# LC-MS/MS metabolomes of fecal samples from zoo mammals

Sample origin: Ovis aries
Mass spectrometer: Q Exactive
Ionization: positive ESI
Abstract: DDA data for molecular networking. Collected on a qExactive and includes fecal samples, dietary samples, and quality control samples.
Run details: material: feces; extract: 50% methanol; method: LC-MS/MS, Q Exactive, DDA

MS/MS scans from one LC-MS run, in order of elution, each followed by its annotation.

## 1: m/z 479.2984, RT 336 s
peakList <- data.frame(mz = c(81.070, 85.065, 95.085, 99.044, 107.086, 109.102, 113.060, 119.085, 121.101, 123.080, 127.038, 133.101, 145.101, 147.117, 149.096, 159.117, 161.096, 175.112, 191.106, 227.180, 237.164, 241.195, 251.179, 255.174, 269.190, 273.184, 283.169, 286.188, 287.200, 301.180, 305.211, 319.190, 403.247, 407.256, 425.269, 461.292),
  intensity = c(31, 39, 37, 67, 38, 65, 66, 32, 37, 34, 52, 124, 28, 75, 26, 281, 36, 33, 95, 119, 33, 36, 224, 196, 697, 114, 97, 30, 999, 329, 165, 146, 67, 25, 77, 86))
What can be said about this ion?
Composition C27H43O7+; not identified further. Class: Steroids and steroid derivatives.

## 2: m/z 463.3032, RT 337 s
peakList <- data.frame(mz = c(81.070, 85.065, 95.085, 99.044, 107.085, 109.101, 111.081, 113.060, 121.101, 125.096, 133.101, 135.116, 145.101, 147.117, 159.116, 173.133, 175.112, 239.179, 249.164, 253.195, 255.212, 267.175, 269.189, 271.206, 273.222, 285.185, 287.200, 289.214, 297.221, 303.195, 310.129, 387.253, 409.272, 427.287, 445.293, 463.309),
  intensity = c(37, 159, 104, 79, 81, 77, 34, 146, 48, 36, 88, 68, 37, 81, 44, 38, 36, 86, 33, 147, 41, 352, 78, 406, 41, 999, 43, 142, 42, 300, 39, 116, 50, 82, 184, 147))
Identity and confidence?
Composition C27H43O6+; not identified further. Class: Steroids and steroid derivatives.

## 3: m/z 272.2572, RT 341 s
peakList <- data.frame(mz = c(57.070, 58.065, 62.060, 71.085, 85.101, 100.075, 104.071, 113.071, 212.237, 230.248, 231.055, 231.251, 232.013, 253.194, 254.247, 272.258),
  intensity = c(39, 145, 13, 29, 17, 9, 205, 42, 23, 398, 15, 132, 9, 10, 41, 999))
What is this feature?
Composition C16H34NO2+; not identified further.
Candidates for C16H33NO2 [M+H]+, with the chance of each: 0.33 N-dodecyl-N-(2-hydroxyethyl)acetamide, CCCCCCCCCCCCN(CCO)C(C)=O; 0.07 2-(Dodecyldimethylammonio)acetate, CCCCCCCCCCCC[N+](C)(C)CC(=O)[O-]; 0.60 something else

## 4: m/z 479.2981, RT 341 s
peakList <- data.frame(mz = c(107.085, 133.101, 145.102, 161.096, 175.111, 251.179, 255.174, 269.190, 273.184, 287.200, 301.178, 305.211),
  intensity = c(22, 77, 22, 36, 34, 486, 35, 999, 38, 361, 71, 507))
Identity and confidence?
Likely formula C27H42O7 ([M+H]+, ion C27H43O7+). Class: Steroids and steroid derivatives.

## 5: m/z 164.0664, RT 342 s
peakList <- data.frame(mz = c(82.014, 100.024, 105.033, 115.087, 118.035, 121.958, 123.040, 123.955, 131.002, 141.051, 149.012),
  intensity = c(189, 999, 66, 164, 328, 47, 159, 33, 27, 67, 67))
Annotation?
Not annotated.

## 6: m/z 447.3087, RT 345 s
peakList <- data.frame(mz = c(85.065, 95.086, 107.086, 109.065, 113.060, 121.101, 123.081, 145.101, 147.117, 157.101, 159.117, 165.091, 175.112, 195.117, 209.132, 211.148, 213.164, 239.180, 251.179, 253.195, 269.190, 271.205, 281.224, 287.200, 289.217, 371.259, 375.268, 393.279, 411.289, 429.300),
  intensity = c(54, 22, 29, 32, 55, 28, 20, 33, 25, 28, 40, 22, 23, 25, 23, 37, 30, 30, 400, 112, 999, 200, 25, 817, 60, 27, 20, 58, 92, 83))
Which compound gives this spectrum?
Composition C27H43O5+; not identified further. Class: Steroids and steroid derivatives.

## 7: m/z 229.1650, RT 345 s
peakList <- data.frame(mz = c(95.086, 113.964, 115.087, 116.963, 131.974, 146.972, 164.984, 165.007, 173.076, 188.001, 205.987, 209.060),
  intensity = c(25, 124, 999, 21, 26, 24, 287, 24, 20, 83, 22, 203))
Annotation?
Composition C10H21N4O2+; not identified further.

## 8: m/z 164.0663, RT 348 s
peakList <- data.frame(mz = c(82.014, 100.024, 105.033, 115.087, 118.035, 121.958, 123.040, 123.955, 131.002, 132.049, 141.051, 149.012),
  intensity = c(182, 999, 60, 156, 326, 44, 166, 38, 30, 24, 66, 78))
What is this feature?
Unknown.

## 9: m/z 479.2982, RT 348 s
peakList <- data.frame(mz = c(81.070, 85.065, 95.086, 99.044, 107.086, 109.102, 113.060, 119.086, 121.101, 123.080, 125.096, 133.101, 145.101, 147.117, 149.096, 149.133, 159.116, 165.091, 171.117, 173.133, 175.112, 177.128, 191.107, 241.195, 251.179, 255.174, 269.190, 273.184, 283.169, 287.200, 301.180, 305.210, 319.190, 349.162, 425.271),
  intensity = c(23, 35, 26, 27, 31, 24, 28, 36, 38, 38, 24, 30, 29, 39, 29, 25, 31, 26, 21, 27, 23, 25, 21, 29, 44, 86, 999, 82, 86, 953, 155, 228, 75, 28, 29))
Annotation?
Likely formula C27H42O7 ([M+H]+, ion C27H43O7+). Class: Steroids and steroid derivatives.

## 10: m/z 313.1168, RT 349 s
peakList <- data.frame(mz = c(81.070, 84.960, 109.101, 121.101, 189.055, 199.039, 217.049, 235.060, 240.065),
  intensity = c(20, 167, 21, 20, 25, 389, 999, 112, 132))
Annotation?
Formula only (level 4): C17H16N2O4, [M+H]+.

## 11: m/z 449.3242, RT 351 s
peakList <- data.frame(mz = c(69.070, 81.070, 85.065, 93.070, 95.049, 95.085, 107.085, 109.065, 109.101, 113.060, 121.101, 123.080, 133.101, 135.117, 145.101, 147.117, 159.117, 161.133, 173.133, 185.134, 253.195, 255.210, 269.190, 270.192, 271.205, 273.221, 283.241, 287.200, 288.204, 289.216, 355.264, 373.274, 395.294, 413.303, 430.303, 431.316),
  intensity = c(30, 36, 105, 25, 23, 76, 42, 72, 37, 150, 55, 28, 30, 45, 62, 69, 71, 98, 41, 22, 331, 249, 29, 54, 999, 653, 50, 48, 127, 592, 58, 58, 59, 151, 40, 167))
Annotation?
Composition C27H45O5+; not identified further.

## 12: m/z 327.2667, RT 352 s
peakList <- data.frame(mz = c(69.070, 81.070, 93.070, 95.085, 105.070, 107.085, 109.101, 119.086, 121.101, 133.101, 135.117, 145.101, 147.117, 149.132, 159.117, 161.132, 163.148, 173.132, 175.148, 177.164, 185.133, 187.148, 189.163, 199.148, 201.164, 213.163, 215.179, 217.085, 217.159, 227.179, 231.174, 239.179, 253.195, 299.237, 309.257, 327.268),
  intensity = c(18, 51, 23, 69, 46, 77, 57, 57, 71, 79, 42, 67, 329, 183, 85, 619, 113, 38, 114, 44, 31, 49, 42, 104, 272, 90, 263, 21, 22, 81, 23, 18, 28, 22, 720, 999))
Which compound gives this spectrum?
Composition C23H35O+; not identified further. Class: Steroids and steroid derivatives.

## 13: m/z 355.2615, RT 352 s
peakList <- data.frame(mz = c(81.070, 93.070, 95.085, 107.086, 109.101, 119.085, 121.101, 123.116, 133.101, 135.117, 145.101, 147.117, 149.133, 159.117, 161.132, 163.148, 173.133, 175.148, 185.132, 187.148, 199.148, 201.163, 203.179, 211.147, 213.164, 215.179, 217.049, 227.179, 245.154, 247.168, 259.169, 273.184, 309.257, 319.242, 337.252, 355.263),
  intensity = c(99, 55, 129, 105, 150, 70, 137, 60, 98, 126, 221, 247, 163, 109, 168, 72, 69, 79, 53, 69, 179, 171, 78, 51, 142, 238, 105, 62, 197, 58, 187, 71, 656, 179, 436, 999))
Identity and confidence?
Composition C24H35O2+; not identified further. May be an in-source fragment.

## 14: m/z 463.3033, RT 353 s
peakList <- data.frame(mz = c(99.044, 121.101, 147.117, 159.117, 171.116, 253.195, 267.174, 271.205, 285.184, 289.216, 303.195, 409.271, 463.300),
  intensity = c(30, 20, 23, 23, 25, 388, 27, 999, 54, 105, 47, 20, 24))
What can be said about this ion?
Composition C27H43O6+; not identified further.

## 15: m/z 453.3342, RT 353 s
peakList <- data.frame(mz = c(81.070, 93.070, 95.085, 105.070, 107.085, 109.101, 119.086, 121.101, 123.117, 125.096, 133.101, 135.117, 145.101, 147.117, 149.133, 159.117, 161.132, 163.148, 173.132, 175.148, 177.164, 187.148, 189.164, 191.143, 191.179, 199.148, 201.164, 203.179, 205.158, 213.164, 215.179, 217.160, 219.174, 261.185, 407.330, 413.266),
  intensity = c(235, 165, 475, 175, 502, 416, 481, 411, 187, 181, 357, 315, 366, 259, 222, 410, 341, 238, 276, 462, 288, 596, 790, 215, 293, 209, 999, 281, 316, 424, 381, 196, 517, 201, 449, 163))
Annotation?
Composition C30H45O3+; not identified further. Class: Prenol lipids.

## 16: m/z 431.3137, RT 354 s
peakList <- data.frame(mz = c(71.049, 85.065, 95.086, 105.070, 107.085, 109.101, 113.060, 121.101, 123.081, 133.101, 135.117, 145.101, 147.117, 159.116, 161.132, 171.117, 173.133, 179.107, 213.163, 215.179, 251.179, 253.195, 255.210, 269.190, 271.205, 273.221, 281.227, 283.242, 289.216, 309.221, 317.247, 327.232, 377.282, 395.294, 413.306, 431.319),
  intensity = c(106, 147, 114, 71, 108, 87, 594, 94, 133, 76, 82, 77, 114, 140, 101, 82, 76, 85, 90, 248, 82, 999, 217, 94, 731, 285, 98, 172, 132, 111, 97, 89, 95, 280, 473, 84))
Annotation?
Composition C27H43O4+; not identified further.

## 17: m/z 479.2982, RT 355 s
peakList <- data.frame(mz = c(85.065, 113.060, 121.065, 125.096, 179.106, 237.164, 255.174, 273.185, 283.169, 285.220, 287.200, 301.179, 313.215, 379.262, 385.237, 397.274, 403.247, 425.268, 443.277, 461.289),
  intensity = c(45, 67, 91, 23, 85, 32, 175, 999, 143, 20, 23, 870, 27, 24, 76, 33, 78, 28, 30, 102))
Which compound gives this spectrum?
Composition C27H43O7+; not identified further.

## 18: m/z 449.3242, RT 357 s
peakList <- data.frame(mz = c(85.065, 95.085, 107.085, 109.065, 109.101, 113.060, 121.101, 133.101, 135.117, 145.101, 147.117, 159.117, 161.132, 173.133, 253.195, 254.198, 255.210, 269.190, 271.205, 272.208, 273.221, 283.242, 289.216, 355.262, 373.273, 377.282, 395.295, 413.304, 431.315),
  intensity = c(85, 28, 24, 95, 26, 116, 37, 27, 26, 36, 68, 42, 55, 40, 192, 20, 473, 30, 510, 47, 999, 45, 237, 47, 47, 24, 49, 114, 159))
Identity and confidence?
Composition C27H45O5+; not identified further.
